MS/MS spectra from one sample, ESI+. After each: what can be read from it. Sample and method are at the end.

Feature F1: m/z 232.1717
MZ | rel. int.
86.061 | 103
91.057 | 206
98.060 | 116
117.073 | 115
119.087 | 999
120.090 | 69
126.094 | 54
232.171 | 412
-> Likely formula C15H21NO ([M+H]+, ion C15H22NO+). Observed at 320 s.
Annotated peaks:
232.171 C15H22NO+ (precursor)
119.087 C9H11+
98.060 C5H8NO+
86.061 C4H8NO+

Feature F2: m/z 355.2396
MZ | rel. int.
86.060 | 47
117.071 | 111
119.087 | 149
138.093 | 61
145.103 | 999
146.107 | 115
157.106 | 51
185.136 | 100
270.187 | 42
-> The ion is C22H31N2O2+. Observed at 323 s.
Annotated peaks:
270.187 C18H24NO+ (C4H7NO lost)
185.136 C14H17+
145.103 C11H13+
138.093 C8H12NO+
119.087 C9H11+
117.071 C9H9+
86.060 C4H8NO+

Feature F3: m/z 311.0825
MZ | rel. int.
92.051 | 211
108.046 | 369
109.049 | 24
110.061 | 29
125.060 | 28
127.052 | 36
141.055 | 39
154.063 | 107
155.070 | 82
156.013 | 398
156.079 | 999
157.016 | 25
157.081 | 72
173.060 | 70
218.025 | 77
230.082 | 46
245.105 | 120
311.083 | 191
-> The ion is C12H15N4O4S+. Observed at 230 s.
Annotated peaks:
311.083 C12H15N4O4S+ (precursor)
245.105 C12H13N4O2+ (H2O2S lost)
218.025 C6H8N3O4S+ (C6H7N lost)
156.079 C6H10N3O2+
156.013 C6H6NO2S+
154.063 C6H8N3O2+
108.046 C6H6NO+
92.051 C6H6N+

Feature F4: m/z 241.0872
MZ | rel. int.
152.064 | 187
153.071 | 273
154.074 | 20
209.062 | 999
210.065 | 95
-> [M+H]+, C15H12O3, c1ccc(C(=O)OC)c(C(=O)c2ccccc2)c1, Methyl 2-benzoylbenzoate [level 2]. Observed at 320 s.
Annotated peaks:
209.062 C14H9O2+ (CH4O lost)
153.071 C12H9+ (C3H4O3 lost)

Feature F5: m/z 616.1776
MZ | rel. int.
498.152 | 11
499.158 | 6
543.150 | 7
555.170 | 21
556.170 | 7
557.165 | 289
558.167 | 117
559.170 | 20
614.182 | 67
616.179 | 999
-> No confident match or formula. Observed at 344 s.

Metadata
Source: Mus musculus
Instrument: impact
Preparation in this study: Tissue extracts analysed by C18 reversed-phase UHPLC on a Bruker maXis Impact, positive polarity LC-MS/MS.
Treatment: Trichomonas colonization
Material: cervix
Method: C18 RP-UHPLC positive maXis Impact
